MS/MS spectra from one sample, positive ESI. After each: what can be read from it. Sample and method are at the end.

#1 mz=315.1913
strong (>30%): 84.081 [C5H10N+] 86.096 [C5H12N+] 147.077 [C5H11N2O3+] 297.181 [C15H25N2O4+ loss of H2O] 315.191 [precursor]
medium (5-30%): 70.065 [C4H8N+] 72.081 [C4H10N+] 84.044 [C4H6NO+] 116.071 [C5H10NO2+] 129.102 [C6H13N2O+] 130.050 [C5H8NO3+] 133.061 [C4H9N2O3+] 143.118 [C7H15N2O+] 157.133 [C8H17N2O+] 255.170 [C13H23N2O3+ loss of C2H4O2] 261.160 [C15H21N2O2+ loss of 3 H2O] 279.170 [C15H23N2O3+ loss of 2 H2O] 298.184
weak (<5%): 101.071 [C4H9N2O+] 102.055 [C4H8NO2+] 118.086 [C5H12NO2+] 126.055 [C6H8NO2+] 130.086 [C6H12NO2+] 132.102 [C6H14NO2+] 137.071 [C7H9N2O+] 143.071 [C7H11O3+] 155.082 [C7H11N2O2+] 171.113 [C8H15N2O2+] 185.093 [C8H13N2O3+] 199.108 [C9H15N2O3+] 231.149 [C14H19N2O+ loss of CH8O4] 245.113 [C10H17N2O5+ loss of C5H10] 256.174 262.164 279.134 280.174
Assignment: Best ion formula, uncertain: C15H27N2O5+. Likely class: Carboxylic acids and derivatives. RT 0.4 min.

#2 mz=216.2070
strong (>30%): 72.081 [C4H10N+] 128.107 [C7H14NO+ loss of C4H12N2] 199.181 [C11H23N2O+ loss of NH3] 216.207 [precursor]
medium (5-30%): 70.065 [C4H8N+] 74.060 [C3H8NO+] 116.071 129.110 142.123 [C8H16NO+ loss of C3H10N2] 145.134 [C7H17N2O+ loss of C4H9N] 200.184
weak (<5%): 73.084 84.081 100.076 112.112
Assignment: Likely formula C11H25N3O ([M+H]+, ion C11H26N3O+). Likely class: Carboximidic acids and derivatives. RT 0.3 min.
Ranked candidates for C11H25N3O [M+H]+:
  CCCC(=O)NCCCNCCCCN (in silico), p=0.11
  N-[3-(4-aminobutylamino)propyl]-2-methylpropanamide, CC(C)C(=O)NCCCNCCCCN (in silico), p=0.04
  none of these, p=0.85

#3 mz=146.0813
strong (>30%): 84.044 [C4H6NO+ loss of C2H6O2] 86.060 [C4H8NO+ loss of C2H4O2] 90.055 [C3H8NO2+ loss of C3H4O] 128.071 [C6H10NO2+ loss of H2O]
medium (5-30%): 57.034 [C3H5O+ loss of C3H7NO2] 72.045 [C3H6NO+ loss of C3H6O2] 84.081 [C5H10N+ loss of CH2O3] 86.096 87.044 [C4H7O2+ loss of C2H5NO] 100.112 102.055 [C4H8NO2+ loss of C2H4O] 130.050 [C5H8NO3+ loss of CH4] 130.086
weak (<5%): 60.081 [C3H10N+ loss of C3H2O3] 72.081 [C4H10N+ loss of C2H2O3] 87.063 128.107 129.074
Assignment: Likely formula C6H11NO3 ([M+H]+, ion C6H12NO3+). Likely class: Carboxylic acids and derivatives. RT 0.4 min.
Ranked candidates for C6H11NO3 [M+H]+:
  N-Propionylalanine, CCC(=O)NC(C)C(=O)O, p=0.07
  3-(propanoylamino)propanoic acid, CCC(=O)NCCC(=O)O (in silico), p=0.05
  none of these, p=0.88

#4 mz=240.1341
strong (>30%): 109.076 [C6H9N2+] 140.034 [C6H6NO3+] 240.134 [precursor]
medium (5-30%): 55.055 [C4H7+] 84.081 [C5H10N+] 96.068 101.060 [C5H9O2+] 124.087 [C6H10N3+] 126.103 [C6H12N3+] 153.066 [C7H9N2O2+ loss of C4H9NO] 170.092 [C7H12N3O2+ loss of C4H6O] 196.145 [C10H18N3O+ loss of CO2]
weak (<5%): 70.065 [C4H8N+] 72.081 83.049 [C5H7O+] 85.065 110.060 [C6H8NO+] 110.079 111.044 [C6H7O2+] 112.039 [C5H6NO2+] 129.102 [C6H13N2O+] 130.087 [C6H12NO2+] 134.097 136.076 [C8H10NO+] 141.038 194.082 [C10H12NO3+ loss of CH6N2] 194.118 194.129 [C10H16N3O+ loss of CH2O2] 195.149 212.103 [C9H14N3O3+ loss of C2H4] 222.123 [C11H16N3O2+ loss of H2O] 223.108 223.144 224.091
Assignment: Composition C11H18N3O3+; not identified further. Likely class: Carboxylic acids and derivatives. RT 0.4 min.

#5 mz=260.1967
strong (>30%): 84.081 [C5H10N+] 86.096 [C5H12N+]
medium (5-30%): 72.081 [C4H10N+] 129.102 [C6H13N2O+] 130.050 [C5H8NO3+] 143.118 [C7H15N2O+] 147.113 [C6H15N2O2+] 148.061 243.170 [C12H23N2O3+ loss of NH3] 260.197 [precursor]
weak (<5%): 69.070 [C5H9+] 85.084 87.100 130.087 [C6H12NO2+] 147.077
Assignment: Likely formula C12H25N3O3 ([M+H]+, ion C12H26N3O3+). Likely class: Carboxylic acids and derivatives. RT 0.4 min.
Ranked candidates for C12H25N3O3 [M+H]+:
  isoleucyl-lysine, CCC(C)C(N)C(=O)NC(CCCCN)C(=O)O, p=0.17
  leucyllysine, CC(C)CC(N)C(=O)NC(CCCCN)C(=O)O, p=0.10
  H-Lys-Leu-OH, CC(C)CC(NC(=O)C(N)CCCCN)C(=O)O, p=0.04
  Lysyl-Isoleucine, CCC(C)C(NC(=O)C(N)CCCCN)C(=O)O, p=0.04
  none of these, p=0.65

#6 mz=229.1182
strong (>30%): 72.081 [C4H10N+] 142.123 [C8H16NO+ loss of C2HNO3] 211.108 [C10H15N2O3+ loss of H2O] 213.196 229.118 [precursor]
medium (5-30%): 58.066 [C3H8N+] 70.065 [C4H8N+] 81.034 [C5H5O+] 84.044 [C4H6NO+] 84.081 [C5H10N+] 86.060 [C4H8NO+] 86.096 [C5H12N+] 98.060 [C5H8NO+] 99.044 [C5H7O2+] 112.112 [C7H14N+] 114.055 [C5H8NO2+] 116.071 [C5H10NO2+] 118.086 [C5H12NO2+] 129.102 [C6H13N2O+] 138.103 139.087 [C7H11N2O+ loss of C3H6O3] 142.086 [C7H12NO2+ loss of C3H5NO2] 151.087 [C8H11N2O+ loss of C2H6O3] 152.071 [C8H10NO2+ loss of C2H7NO2] 156.138 159.149 170.081 [C8H12NO3+ loss of C2H5NO] 172.097 [C8H14NO3+ loss of C2H3NO] 175.087 [C10H11N2O+ loss of 3 H2O] 181.097 [C9H13N2O2+ loss of CH4O2] 182.081 [C9H12NO3+ loss of CH5NO] 183.113 [C9H15N2O2+ loss of CH2O2] 193.097 [C10H13N2O2+ loss of 2 H2O] 194.082 [C10H12NO3+ loss of H2O + NH3] 211.144 212.092 [C10H14NO4+ loss of NH3]
Assignment: Composition C10H17N2O4+; not identified further. Likely class: Carboxylic acids and derivatives. RT 0.4 min.

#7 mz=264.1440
strong (>30%): 200.128 [C10H18NO3+ loss of CH2O2 + H2O] 228.123 [C11H18NO4+ loss of 2 H2O] 246.133 [C11H20NO5+ loss of H2O]
medium (5-30%): 86.096 [C5H12N+] 122.071 131.058 132.102 [C6H14NO2+] 164.107 [C10H14NO+] 182.118 [C10H16NO2+ loss of CH6O4] 201.132 210.113 [C11H16NO3+ loss of 3 H2O] 218.139 [C10H20NO4+ loss of CH2O2] 229.126 247.137
weak (<5%): 87.031 88.039 [C3H6NO2+] 98.096 [C6H12N+] 108.044 144.048 154.050 190.071 [C7H12NO5+ loss of C4H10O] 219.142 264.145 [precursor]
Assignment: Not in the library, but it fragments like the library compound (CC(C)CC(NC(C=O)C(O)C(O)C(O)CO)C(=O)O) offset by -30.0106 = -CH2O. Ion C11H22NO6+, neutral C11H21NO6. The formula is firmer than the structure. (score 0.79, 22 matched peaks). RT 0.4 min.

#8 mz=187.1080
strong (>30%): 72.081 [C4H10N+] 116.071 [C5H10NO2+ loss of C3H5NO]
medium (5-30%): 70.065 [C4H8N+] 84.081 [C5H10N+] 100.076 [C5H10NO+ loss of C3H5NO2] 117.074 128.107 [C7H14NO+ loss of CHNO2] 171.149 187.108 [precursor]
weak (<5%): 86.096 114.091 115.050 117.102 [C5H13N2O+ loss of C3H2O2] 126.092 129.102 [C6H13N2O+ loss of C2H2O2] 130.086 [C6H12NO2+ loss of C2H3NO]
Assignment: Likely formula C8H14N2O3 ([M+H]+, ion C8H15N2O3+). Likely class: Carboxylic acids and derivatives. RT 0.3 min.
Ranked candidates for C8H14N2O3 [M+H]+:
  Alanyl-proline, CC(N)C(=O)N1CCCC1C(=O)O, p=0.47
  1-[2-(methylamino)acetyl]pyrrolidine-2-carboxylic acid, CNCC(=O)N1CCCC1C(=O)O, p=0.04
  none of these, p=0.49

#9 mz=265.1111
strong (>30%): 84.081 [C5H10N+] 122.071 [C6H8N3+]
medium (5-30%): 70.065 [C4H8N+] 72.081 [C4H10N+] 86.096 [C5H12N+] 104.053 [C4H10NS+] 123.075 129.102 [C6H13N2O+] 130.087 137.108 [C8H13N2+] 144.048 [C6H10NOS+] 200.129 228.123 246.134
weak (<5%): 56.050 [C3H6N+] 81.045 99.044 116.071 150.059 182.118 201.132 218.139 238.039 247.137
Assignment: Composition C12H17N4OS+; not identified further. Likely class: Diazines. RT 0.3 min.

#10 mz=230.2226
strong (>30%): 72.081 [C4H10N+] 142.123 [C8H16NO+ loss of C4H12N2] 213.196 [C12H25N2O+ loss of NH3] 230.223 [precursor]
medium (5-30%): 70.065 [C4H8N+] 73.084 84.044 [C4H6NO+] 84.081 [C5H10N+] 86.096 [C5H12N+] 87.055 100.076 [C5H10NO+] 112.112 [C7H14N+] 118.086 127.087 129.102 [C6H13N2O+] 143.126 152.071 156.138 [C9H18NO+ loss of C3H10N2] 159.149 [C8H19N2O+ loss of C4H9N] 172.097 173.092 198.076 214.200 215.103
weak (<5%): 81.034 99.044 114.091 [C6H12NO+] 116.071 142.086 183.113 184.116 186.124
Assignment: Level 3: related to the [M+H]+ ion of N1-Acetylspermidine, CC(=O)NCCCNCCCCN, with +C3H6 (+42.0470 Da). Formula C12H27N3O, [M+H]+. Treat the relationship as a lead only. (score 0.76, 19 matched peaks). RT 0.4 min.

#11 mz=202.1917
strong (>30%): 72.081 [C4H10N+] 114.091 [C6H12NO+ loss of C4H12N2] 116.071 185.165 [C10H21N2O+ loss of NH3] 202.192 [precursor]
medium (5-30%): 60.045 70.065 [C4H8N+] 84.081 [C5H10N+] 114.066 115.095 128.107 [C7H14NO+ loss of C3H10N2] 129.102 [C6H13N2O+ loss of C4H11N] 130.086 131.118 [C6H15N2O+ loss of C4H9N] 138.055 143.032 147.113 186.169
weak (<5%): 73.084 84.044 [C4H6NO+] 100.076 [C5H10NO+] 102.091 112.087 112.112 [C7H14N+ loss of C3H10N2O] 115.087 140.107 185.092 186.113
Assignment: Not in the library, but it fragments like N1-Acetylspermidine (CC(=O)NCCCNCCCCN) offset by +14.0157 = +CH2. So [M+H]+ of C10H23N3O. Most simply one more CH2 (methylated form or homolog), position undetermined. The scaffold is a hypothesis. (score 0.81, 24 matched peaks). RT 0.3 min.

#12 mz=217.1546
strong (>30%): 84.081 [C5H10N+] 129.102 [C6H13N2O+ loss of C4H8O2] 130.086 [C6H12NO2+ (piece *C(CCCCN)C(=O)O)] 147.113 [C6H15N2O2+ (piece *NC(CCCCN)C(=O)O)] 217.155 [precursor]
medium (5-30%): 70.065 [C4H8N+] 71.049 [C4H7O+ (piece *C(=O)CCC)] 72.081 [C4H10N+ (piece *CCCCN)] 74.060 [C3H8NO+] 85.084 116.071 [C5H10NO2+] 128.107 130.106 154.123 [C9H16NO+ loss of CH5NO2] 181.134 [C10H17N2O+ loss of 2 H2O] 199.145 [C10H19N2O2+ loss of H2O] 200.129 [C10H18NO3+ loss of NH3]
weak (<5%): 86.096 [C5H12N+] 112.076 [C6H10NO+] 118.086 131.090 173.129
Assignment: Level 2: Lys-C4:0 | C10H20N2O3 | [M+H]+ | CCCC(=O)NC(CCCCN)C(=O)O Isomers are not excluded. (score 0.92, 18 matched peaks). RT 0.4 min.

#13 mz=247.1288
strong (>30%): 72.081 [C4H10N+] 86.096 148.061 [C5H10NO4+ loss of C5H9NO]
medium (5-30%): 55.055 [C4H7+] 84.081 130.050 [C5H8NO3+] 229.118 247.129 [precursor]
weak (<5%): 73.084 84.044 [C4H6NO+] 87.100 102.055 [C4H8NO2+] 116.071 133.061
Assignment: Formula C10H18N2O5, ion [M+H]+. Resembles Val-Glu (CC(C)C(N)C(=O)NC(CCC(=O)O)C(=O)O) but not peak for peak; possibly an isomer. (Organic acids and derivatives / Carboxylic acids and derivatives). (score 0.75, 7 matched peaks). RT 0.3 min.

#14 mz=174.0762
strong (>30%): 72.081 [C4H10N+] 128.071 [C6H10NO2+ loss of CH2O2] 156.066 [C7H10NO3+ loss of H2O]
medium (5-30%): 60.056 70.065 [C4H8N+] 82.065 [C5H8N+ loss of C2H4O4] 84.044 [C4H6NO+ loss of C3H6O3] 86.096 [C5H12N+ loss of C2O4] 114.128 116.071 [C5H10NO2+ loss of C2H2O2] 118.086 [C5H12NO2+ loss of C2O2] 128.107 129.074 129.102 159.076 174.076 [precursor]
weak (<5%): 55.055 [C4H7+] 60.045 [C2H6NO+] 72.045 [C3H6NO+] 84.081 [C5H10N+ loss of C2H2O4] 86.060 [C4H8NO+ loss of C3H4O3] 100.076 110.060 112.076 [C6H10NO+ loss of CH2O3] 113.071 114.055 [C5H8NO2+ loss of C2H4O2] 115.087 129.110 156.102 158.081
Assignment: Likely formula C7H11NO4 ([M+H]+, ion C7H12NO4+). RT 0.3 min.

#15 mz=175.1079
strong (>30%): 72.081 [C4H10N+] 97.065 [C6H9O+ loss of CH6N2O2] 118.086 [C5H12NO2+ loss of C2H3NO] 129.102 [C6H13N2O+ loss of CH2O2] 141.091
medium (5-30%): 60.056 70.065 [C4H8N+] 84.081 [C5H10N+ loss of C2H5NO3] 86.060 [C4H8NO+ loss of C3H7NO2] 87.044 [C4H7O2+ loss of C3H8N2O] 88.039 [C3H6NO2+ loss of C4H9NO] 98.060 [C5H8NO+ loss of C2H7NO2] 112.076 [C6H10NO+ loss of CH5NO2] 113.071 [C5H9N2O+ loss of C2H6O2] 115.087 [C5H11N2O+ loss of C2H4O2] 116.071 [C5H10NO2+ loss of C2H5NO] 128.071 [C6H10NO2+ loss of CH5NO] 130.087 [C6H12NO2+ loss of CH3NO] 130.106 130.123 140.071 [C7H10NO2+ loss of H2O + NH3] 158.081 [C7H12NO3+ loss of NH3] 159.029 159.076 [C6H11N2O3+ loss of CH4]
weak (<5%): 55.055 73.084 74.060 82.065 90.055 [C3H8NO2+ loss of C4H7NO] 95.085 114.055 119.090 123.081 129.074 156.066 175.108 [precursor]
Assignment: Likely formula C7H14N2O3 ([M+H]+, ion C7H15N2O3+). Likely class: Carboxylic acids and derivatives. RT 0.4 min.
Ranked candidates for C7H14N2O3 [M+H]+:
  Gly-Val, CC(C)C(NC(=O)CN)C(=O)O, p=0.20
  none of these, p=0.80

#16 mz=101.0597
strong (>30%): 55.055 [C4H7+ loss of CH2O2] 56.050 101.060 [precursor]
medium (5-30%): 59.050 [C3H7O+ loss of C2H2O] 72.081 83.049 [C5H7O+ loss of H2O] 84.044 84.081
weak (<5%): 56.965 57.034 57.053 85.065
Assignment: Likely formula C5H8O2 ([M+H]+, ion C5H9O2+). RT 0.3 min.
Ranked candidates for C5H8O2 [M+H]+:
  5-valerolactone, O=C1CCCCO1, p=0.24
  4-pentenoic acid, C=CCCC(=O)O, p=0.05
  Gamma-Valerolactone, CC1CCC(=O)O1, p=0.05
  Glutaraldehyde, O=CCCCC=O, p=0.03
  none of these, p=0.63

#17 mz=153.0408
strong (>30%): 153.041 [precursor]
medium (5-30%): 110.035 [C4H4N3O+ loss of HNCO] 128.046
weak (<5%): 56.050 69.034 79.054 87.044 88.047 94.065 95.060 105.070 106.049 107.033 107.086 109.065 111.038 113.964 121.065 126.055 134.035 135.028 135.081 136.014 136.076 137.071
Assignment: Likely formula C5H4N4O2 ([M+H]+, ion C5H5N4O2+). RT 0.4 min.
Ranked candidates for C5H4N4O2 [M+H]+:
  Oxypurinol, O=c1nc2[nH][nH]cc-2c(=O)[nH]1, p=0.11
  none of these, p=0.89

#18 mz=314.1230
strong (>30%): 116.071 [C5H10NO2+] 165.055 [C9H9O3+] 250.107 [C13H16NO4+ loss of CH2O2 + H2O] 278.102 [C14H16NO5+ loss of 2 H2O] 296.113 [C14H18NO6+ loss of H2O]
medium (5-30%): 70.066 [C4H8N+] 72.081 [C4H10N+] 84.081 [C5H10N+] 86.096 [C5H12N+] 107.049 [C7H7O+] 114.055 [C5H8NO2+] 119.049 [C8H7O+] 123.044 [C7H7O2+] 129.102 131.058 132.066 [C5H10NO3+] 136.076 [C8H10NO+] 143.032 147.044 [C9H7O2+] 148.076 [C9H10NO+] 154.050 [C7H8NO3+] 160.076 [C10H10NO+] 182.082 [C9H12NO3+] 196.095 226.069 244.079 245.113 251.111 268.118 [C13H18NO5+ loss of CH2O2] 279.106 297.117 314.123 [precursor]
weak (<5%): 85.028 [C4H5O2+] 87.032 130.086 [C6H12NO2+] 155.082
Assignment: Likely formula C14H19NO7 ([M+H]+, ion C14H20NO7+). Likely class: Carboxylic acids and derivatives. RT 0.4 min.
Ranked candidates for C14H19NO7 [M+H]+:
  O=C(O)C(Cc1ccc(O)cc1)NCC1(O)OCC(O)C1O (in silico), p=0.13
  O=C(O)C(Cc1ccc(O)cc1)NCC(=O)C(O)C(O)CO (in silico), p=0.06
  none of these, p=0.81

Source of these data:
Organism: Homo sapiens
Instrument: Q Exactive
Sample: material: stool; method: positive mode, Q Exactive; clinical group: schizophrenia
Dataset: Schizophrenia and aging study
